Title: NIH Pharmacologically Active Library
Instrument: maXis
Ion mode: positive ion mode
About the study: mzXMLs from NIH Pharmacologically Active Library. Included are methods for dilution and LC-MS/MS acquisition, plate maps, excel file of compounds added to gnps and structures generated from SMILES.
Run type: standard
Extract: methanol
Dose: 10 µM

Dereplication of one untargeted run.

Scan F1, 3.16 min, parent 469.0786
strong (>30%): 207.0273 [C10H7O5+] 245.0426 [C13H9O5+]
medium (5-30%): 149.0569 161.0595 [C10H9O2+] 163.0369 [C9H7O3+] 183.0488 206.0201 208.0316 217.0464 [C12H9O4+] 219.0267 [C11H7O5+] 233.0440 [C12H9O5+] 246.0467 263.0533 [C13H11O6+]
weak (<5%): 121.0631 [C8H9O+] 147.0381 166.1456 172.1849 173.0566 182.9950 191.0213 205.0496 [C11H9O4+] 247.0702
Assignment: [M+H]+ of C23H16O11: cromolyn, O=C(O)c1cc(=O)c2c(OCC(O)COc3cccc4oc(C(=O)O)cc(=O)c34)cccc2o1, or an isomer much like it. Likely class: Benzopyrans. (p = 0.93).
Chance of each structure for C23H16O11 [M+H]+: cromolyn, O=C(O)c1cc(=O)c2c(OCC(O)COc3cccc4oc(C(=O)O)cc(=O)c34)cccc2o1: 0.37; CC(O)(COc1cccc2oc(C(=O)O)cc(=O)c12)Oc1cccc2oc(C(=O)O)cc(=O)c12: 0.05; O=C(O)c1cc(=O)c2c(OCCC(O)Oc3cccc4oc(C(=O)O)cc(=O)c34)cccc2o1: 0.05; CC(O)C(Oc1cccc2oc(C(=O)O)cc(=O)c12)Oc1cccc2oc(C(=O)O)cc(=O)c12: 0.04; O=C(O)c1coc2cccc(OCC(O)COc3cccc4occ(C(=O)O)c(=O)c34)c2c1=O: 0.03; none of these: 0.46

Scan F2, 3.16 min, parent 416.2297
strong (>30%): 115.0363 159.0638 [C7H11O4+] 202.1061 [C9H16NO4+] 216.1209 [C10H18NO4+] 217.1248
medium (5-30%): 91.9373 99.0193 99.0404 101.0238 [C4H5O3+] 102.0904 [C5H12NO+] 103.0969 123.1161 [C9H15+] 144.0675 145.0483 [C6H9O4+] 147.0601 149.0266 156.1587 182.9842 187.9663 192.0405 207.0289 [C10H7O5+] 278.9771
Assignment: C20H34NO8+; most likely C20H33NO8 as [M+H]+. No structure assigned. (p = 0.92).
Chance of each structure for C20H33NO8 [M+H]+: COC(=O)CCC(=O)OCCN1C(C)(C)CC(OC(=O)CCC(=O)O)CC1(C)C (in silico): 0.17; none of these: 0.83

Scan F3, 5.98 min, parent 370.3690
strong (>30%): 100.1108 [C6H14N+] 142.1574 [C9H20N+]
medium (5-30%): 101.1165 143.1603 202.1790 [C11H24NO2+] 370.3666 [precursor]
weak (<5%): 53.9536 72.9224 98.1027 107.0840 [C8H11+] 108.9665 118.9788 123.1197 142.1232 [C8H16NO+] 144.1622 147.1160 [C11H15+] 283.2634 298.1182 324.3279 [C21H42NO+] 329.0370 331.9933 353.1998
Assignment: C23H48NO2+; most likely C23H47NO2 as [M+H]+. No structure assigned. (p = 0.92).
Chance of each structure for C23H47NO2 [M+H]+: CCCCCCCCCCCCOC(=O)CCN(CCCC)CCCC (in silico): 0.15; none of these: 0.85

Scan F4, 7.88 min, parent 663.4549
strong (>30%): 495.2597 [C30H40O4P+] 496.2651 551.3215 [C34H48O4P+] 552.3290 607.3902 [C38H56O4P+] 663.4468 [precursor]
medium (5-30%): 171.0171 253.1836 275.1223 311.2948 311.8575 345.1613 363.1773 [C27H23O+] 364.1780 383.1324 383.1587 401.2302 439.2041 [C26H32O4P+] 440.1977 553.3273 608.3888 661.4377
Assignment: Ion formula C42H64O4P+; adduct and structure open. Likely class: Organic phosphoric acids and derivatives. (p = 0.98).
Chance of each structure for C42H63O4P [M+H]+: Tris(2,4-di-tert-butylphenyl)phosphate, CC(C)(C)c1ccc(OP(=O)(Oc2ccc(C(C)(C)C)cc2C(C)(C)C)Oc2ccc(C(C)(C)C)cc2C(C)(C)C)c(C(C)(C)C)c1: 0.31; none of these: 0.69

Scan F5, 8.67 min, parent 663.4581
strong (>30%): 383.1366 [C22H24O4P+] 439.2034 [C26H32O4P+] 495.2632 [C30H40O4P+] 496.2672 551.3218 [C34H48O4P+] 552.3339
medium (5-30%): 136.1089 161.1284 307.1074 327.0728 328.0844 385.1373 440.2010 452.7021 497.2689 553.3456 [C34H50O4P+] 607.3950 [C38H56O4P+] 608.3893 660.6334 661.4169 661.4711 663.4561 [precursor]
Assignment: Ion formula C42H64O4P+; adduct and structure open. (p = 0.93).
Chance of each structure for C42H63O4P [M+H]+: Tris(2,4-di-tert-butylphenyl)phosphate, CC(C)(C)c1ccc(OP(=O)(Oc2ccc(C(C)(C)C)cc2C(C)(C)C)Oc2ccc(C(C)(C)C)cc2C(C)(C)C)c(C(C)(C)C)c1: 0.34; tris(2,6-ditert-butylphenyl) phosphate, CC(C)(C)c1cccc(C(C)(C)C)c1OP(=O)(Oc1c(C(C)(C)C)cccc1C(C)(C)C)Oc1c(C(C)(C)C)cccc1C(C)(C)C: 0.05; tris(2,5-ditert-butylphenyl) phosphate, CC(C)(C)c1ccc(C(C)(C)C)c(OP(=O)(Oc2cc(C(C)(C)C)ccc2C(C)(C)C)Oc2cc(C(C)(C)C)ccc2C(C)(C)C)c1: 0.03; none of these: 0.58
